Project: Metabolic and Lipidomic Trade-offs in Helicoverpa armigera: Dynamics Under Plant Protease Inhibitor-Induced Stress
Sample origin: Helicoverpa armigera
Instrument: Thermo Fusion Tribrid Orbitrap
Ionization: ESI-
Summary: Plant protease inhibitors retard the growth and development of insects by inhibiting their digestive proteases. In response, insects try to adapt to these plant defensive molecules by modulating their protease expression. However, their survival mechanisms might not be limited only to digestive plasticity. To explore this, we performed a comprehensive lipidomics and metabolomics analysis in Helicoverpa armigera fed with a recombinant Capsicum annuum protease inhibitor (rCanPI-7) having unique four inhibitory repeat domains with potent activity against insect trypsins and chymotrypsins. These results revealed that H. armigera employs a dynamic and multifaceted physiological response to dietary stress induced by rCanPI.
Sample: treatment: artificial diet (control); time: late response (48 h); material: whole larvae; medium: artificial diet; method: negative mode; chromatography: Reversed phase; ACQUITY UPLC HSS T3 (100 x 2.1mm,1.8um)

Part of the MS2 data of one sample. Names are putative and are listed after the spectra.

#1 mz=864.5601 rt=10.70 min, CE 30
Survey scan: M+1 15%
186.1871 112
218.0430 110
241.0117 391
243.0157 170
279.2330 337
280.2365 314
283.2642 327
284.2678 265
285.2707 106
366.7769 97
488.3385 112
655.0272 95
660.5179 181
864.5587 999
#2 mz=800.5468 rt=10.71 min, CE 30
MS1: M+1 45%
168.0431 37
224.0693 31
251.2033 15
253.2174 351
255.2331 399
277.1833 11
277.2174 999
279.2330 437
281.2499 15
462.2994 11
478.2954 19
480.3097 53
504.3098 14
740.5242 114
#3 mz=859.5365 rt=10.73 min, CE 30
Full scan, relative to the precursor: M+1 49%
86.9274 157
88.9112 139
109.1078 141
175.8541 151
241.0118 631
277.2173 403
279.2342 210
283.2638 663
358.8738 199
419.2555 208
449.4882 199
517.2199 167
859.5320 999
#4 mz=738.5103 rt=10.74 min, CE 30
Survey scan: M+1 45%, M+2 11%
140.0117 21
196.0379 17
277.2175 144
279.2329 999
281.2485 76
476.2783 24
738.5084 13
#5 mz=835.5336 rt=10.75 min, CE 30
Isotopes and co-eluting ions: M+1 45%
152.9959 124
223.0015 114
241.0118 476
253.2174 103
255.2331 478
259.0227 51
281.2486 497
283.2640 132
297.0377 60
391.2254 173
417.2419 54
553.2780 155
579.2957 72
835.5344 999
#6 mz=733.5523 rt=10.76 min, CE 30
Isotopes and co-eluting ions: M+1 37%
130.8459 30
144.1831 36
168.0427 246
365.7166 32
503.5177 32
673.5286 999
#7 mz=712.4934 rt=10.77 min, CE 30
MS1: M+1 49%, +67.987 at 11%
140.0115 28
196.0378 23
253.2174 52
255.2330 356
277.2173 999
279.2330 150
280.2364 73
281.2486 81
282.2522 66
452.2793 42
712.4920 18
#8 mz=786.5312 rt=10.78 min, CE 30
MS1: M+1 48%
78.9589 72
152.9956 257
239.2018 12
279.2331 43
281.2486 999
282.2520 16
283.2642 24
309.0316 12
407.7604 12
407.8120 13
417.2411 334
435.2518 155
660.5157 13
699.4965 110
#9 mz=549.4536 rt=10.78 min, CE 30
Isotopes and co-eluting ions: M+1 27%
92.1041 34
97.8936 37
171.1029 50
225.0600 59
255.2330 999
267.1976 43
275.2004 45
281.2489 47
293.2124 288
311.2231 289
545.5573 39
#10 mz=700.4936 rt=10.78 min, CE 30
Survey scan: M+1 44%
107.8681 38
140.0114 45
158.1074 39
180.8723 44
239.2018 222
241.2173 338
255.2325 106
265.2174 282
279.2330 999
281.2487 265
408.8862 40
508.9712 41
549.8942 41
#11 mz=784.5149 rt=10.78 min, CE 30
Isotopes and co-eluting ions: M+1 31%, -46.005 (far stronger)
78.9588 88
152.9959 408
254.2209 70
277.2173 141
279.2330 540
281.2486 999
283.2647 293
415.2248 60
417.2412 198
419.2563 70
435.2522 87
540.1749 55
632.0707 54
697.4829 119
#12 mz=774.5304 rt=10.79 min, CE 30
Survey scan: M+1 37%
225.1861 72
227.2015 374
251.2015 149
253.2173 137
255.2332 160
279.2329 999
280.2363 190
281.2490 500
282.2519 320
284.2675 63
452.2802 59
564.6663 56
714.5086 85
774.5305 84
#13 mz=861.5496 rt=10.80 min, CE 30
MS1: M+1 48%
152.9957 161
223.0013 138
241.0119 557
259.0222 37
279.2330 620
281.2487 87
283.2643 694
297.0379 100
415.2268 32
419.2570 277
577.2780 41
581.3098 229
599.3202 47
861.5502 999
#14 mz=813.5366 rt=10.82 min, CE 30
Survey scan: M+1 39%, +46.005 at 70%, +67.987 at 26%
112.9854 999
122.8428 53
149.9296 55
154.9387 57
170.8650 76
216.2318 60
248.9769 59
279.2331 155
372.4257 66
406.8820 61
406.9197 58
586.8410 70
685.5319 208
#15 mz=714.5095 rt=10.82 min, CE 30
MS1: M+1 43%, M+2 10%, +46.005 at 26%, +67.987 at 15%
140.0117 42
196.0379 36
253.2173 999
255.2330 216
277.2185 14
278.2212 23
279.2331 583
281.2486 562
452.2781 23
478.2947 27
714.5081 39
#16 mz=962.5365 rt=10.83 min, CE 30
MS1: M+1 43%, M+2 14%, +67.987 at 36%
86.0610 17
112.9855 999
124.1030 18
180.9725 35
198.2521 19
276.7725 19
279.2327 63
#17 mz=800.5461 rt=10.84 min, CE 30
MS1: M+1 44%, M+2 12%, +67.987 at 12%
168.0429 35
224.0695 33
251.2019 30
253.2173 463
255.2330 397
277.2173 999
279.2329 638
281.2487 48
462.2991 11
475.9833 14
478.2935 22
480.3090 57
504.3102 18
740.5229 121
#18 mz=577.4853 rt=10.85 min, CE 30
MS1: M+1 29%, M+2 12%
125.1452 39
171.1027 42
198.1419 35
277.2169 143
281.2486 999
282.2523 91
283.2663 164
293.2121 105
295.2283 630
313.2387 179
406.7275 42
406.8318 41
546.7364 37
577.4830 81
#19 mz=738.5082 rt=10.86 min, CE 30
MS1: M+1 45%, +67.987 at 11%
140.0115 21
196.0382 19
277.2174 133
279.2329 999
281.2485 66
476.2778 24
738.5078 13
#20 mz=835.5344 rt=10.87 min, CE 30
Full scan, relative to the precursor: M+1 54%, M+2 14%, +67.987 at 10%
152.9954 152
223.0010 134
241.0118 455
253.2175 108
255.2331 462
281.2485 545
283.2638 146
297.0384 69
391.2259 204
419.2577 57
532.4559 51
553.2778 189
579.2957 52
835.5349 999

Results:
1 (864.5601): No confident match or formula.
2 (800.5468): Fragments are those of a phosphatidylcholine. Mass fits PC 34:3, C42H78NO8P, as [M+HCOO]-. Sum composition; the individual chains are not resolved.
Peak formulas, by exact mass: 740.5242: C41H75NO8P-; 480.3097: C23H47NO7P-; 279.2330: C18H31O2-; 277.2174: C18H29O2-; 255.2331: C16H31O2-; 253.2174: C16H29O2-
3 (859.5365): [M-H]- of PI 18:0_18:3, C45H81O13P (rule-based lipid annotation).
Peak formulas, by exact mass: 859.5320: C45H80O13P- precursor; 517.2199: C24H38O10P-; 419.2555: C21H40O6P-; 283.2638: C18H35O2-; 279.2342: C18H31O2-; 277.2173: C18H29O2-; 241.0118: C6H10O8P-
4 (738.5103): Fragments are those of a phosphatidylethanolamine. Mass fits PE 18:2_18:2, C41H74NO8P, as [M-H]-.
Peak formulas, by exact mass: 738.5084: C41H73NO8P- precursor; 281.2485: C18H33O2-; 279.2329: C18H31O2-; 277.2175: C18H29O2-
5 (835.5336): PI 16:0_18:1, C43H81O13P, [M-H]-; phosphatidylinositol by its class-specific fragments.
Peak formulas, by exact mass: 835.5344: C43H80O13P- precursor; 579.2957: C27H48O11P-; 553.2780: C25H46O11P-; 297.0377: C9H14O9P-; 283.2640: C18H35O2-; 281.2486: C18H33O2-; 259.0227: C6H12O9P-; 255.2331: C16H31O2-; 253.2174: C16H29O2-; 241.0118: C6H10O8P-; 223.0015: C6H8O7P-; 152.9959: C3H6O5P-
6 (733.5523): [M+HCOO]- of SM 33:1;O2, C38H77N2O6P (rule-based lipid annotation).
Peak formulas, by exact mass: 673.5286: C37H74N2O6P-; 168.0427: C4H11NO4P-
7 (712.4934): Head-group and chain ions give phosphatidylethanolamine: PE 16:0_18:3, C39H72NO8P, [M-H]-.
Peak formulas, by exact mass: 712.4920: C39H71NO8P- precursor; 452.2793: C21H43NO7P-; 281.2486: C18H33O2-; 279.2330: C18H31O2-; 277.2173: C18H29O2-; 255.2330: C16H31O2-; 253.2174: C16H29O2-
8 (786.5312): Lipid: PS 18:1_18:1 (C42H78NO10P, [M-H]-).
Peak formulas, by exact mass: 699.4965: C39H72O8P-; 435.2518: C21H40O7P-; 281.2486: C18H33O2-; 279.2331: C18H31O2-; 152.9956: C3H6O5P-; 78.9589: O3P-
9 (549.4536): Composition C34H61O5-; not identified further. Class: Fatty Acyls.
Peak formulas, by exact mass: 311.2231: C18H31O4-; 293.2124: C18H29O3-; 281.2489: C18H33O2-; 275.2004: C18H27O2-; 267.1976: C16H27O3-; 255.2330: C16H31O2-; 171.1029: C9H15O3-
10 (700.4936): phosphatidylethanolamine; PE 33:2; C38H72NO8P; [M-H]-.
Peak formulas, by exact mass: 281.2487: C18H33O2-; 279.2330: C18H31O2-; 265.2174: C17H29O2-; 255.2325: C16H31O2-; 241.2173: C15H29O2-; 239.2018: C15H27O2-; 140.0114: C2H7NO4P-
11 (784.5149): Fragments are those of a phosphatidylserine. Mass fits PS 18:1_18:2, C42H76NO10P, as [M-H]-.
Peak formulas, by exact mass: 697.4829: C39H70O8P-; 435.2522: C21H40O7P-; 419.2563: C21H40O6P-; 415.2248: C21H36O6P-; 283.2647: C18H35O2-; 281.2486: C18H33O2-; 279.2330: C18H31O2-; 277.2173: C18H29O2-; 152.9959: C3H6O5P-; 78.9588: O3P-
12 (774.5304): Level 3: PC 32:2 | C40H76NO8P | [M+HCOO]-.
Peak formulas, by exact mass: 774.5305: C41H77NO10P- precursor; 714.5086: C39H73NO8P-; 452.2802: C21H43NO7P-; 281.2490: C18H33O2-; 279.2329: C18H31O2-; 255.2332: C16H31O2-; 253.2173: C16H29O2-; 251.2015: C16H27O2-; 227.2015: C14H27O2-; 225.1861: C14H25O2-
13 (861.5496): Head-group and chain ions give phosphatidylinositol: PI 18:0_18:2, C45H83O13P, [M-H]-. Chain lengths come from the fragments; sn-positions and double-bond positions are open.
Peak formulas, by exact mass: 861.5502: C45H82O13P- precursor; 599.3202: C27H52O12P-; 581.3098: C27H50O11P-; 577.2780: C27H46O11P-; 297.0379: C9H14O9P-; 283.2643: C18H35O2-; 281.2487: C18H33O2-; 279.2330: C18H31O2-; 259.0222: C6H12O9P-; 241.0119: C6H10O8P-; 223.0013: C6H8O7P-; 152.9957: C3H6O5P-
14 (813.5366): Composition C41H79N2NaO10P-; not identified further. This ion alone may not settle the call.
Peak formulas, by exact mass: 279.2331: C18H31O2-; 154.9387: CO7P-; 112.9854: C2H2NaO4-
15 (714.5095): Fragments are those of a phosphatidylethanolamine. Mass fits PE 34:2, C39H74NO8P, as [M-H]-.
Peak formulas, by exact mass: 714.5081: C39H73NO8P- precursor; 281.2486: C18H33O2-; 279.2331: C18H31O2-; 255.2330: C16H31O2-; 253.2173: C16H29O2-; 140.0117: C2H7NO4P-
16 (962.5365): No annotation.
17 (800.5461): Level 3: PC 34:3 | C42H78NO8P | [M+HCOO]-. Only the total of carbons and double bonds is known.
Peak formulas, by exact mass: 740.5229: C41H75NO8P-; 480.3090: C23H47NO7P-; 281.2487: C18H33O2-; 279.2329: C18H31O2-; 277.2173: C18H29O2-; 255.2330: C16H31O2-; 253.2173: C16H29O2-
18 (577.4853): Composition C36H65O5-; not identified further. Class: Fatty Acyls.
Peak formulas, by exact mass: 577.4830: C36H65O5- precursor; 313.2387: C18H33O4-; 295.2283: C18H31O3-; 293.2121: C18H29O3-; 281.2486: C18H33O2-; 277.2169: C18H29O2-; 171.1027: C9H15O3-
19 (738.5082): Fragments are those of a phosphatidylethanolamine. Mass fits PE 18:2_18:2, C41H74NO8P, as [M-H]-.
Peak formulas, by exact mass: 738.5078: C41H73NO8P- precursor; 281.2485: C18H33O2-; 279.2329: C18H31O2-; 277.2174: C18H29O2-
20 (835.5344): Head-group and chain ions give phosphatidylinositol: PI 16:0_18:1, C43H81O13P, [M-H]-.
Peak formulas, by exact mass: 835.5349: C43H80O13P- precursor; 579.2957: C27H48O11P-; 553.2778: C25H46O11P-; 297.0384: C9H14O9P-; 283.2638: C18H35O2-; 281.2485: C18H33O2-; 255.2331: C16H31O2-; 253.2175: C16H29O2-; 241.0118: C6H10O8P-; 223.0010: C6H8O7P-; 152.9954: C3H6O5P-
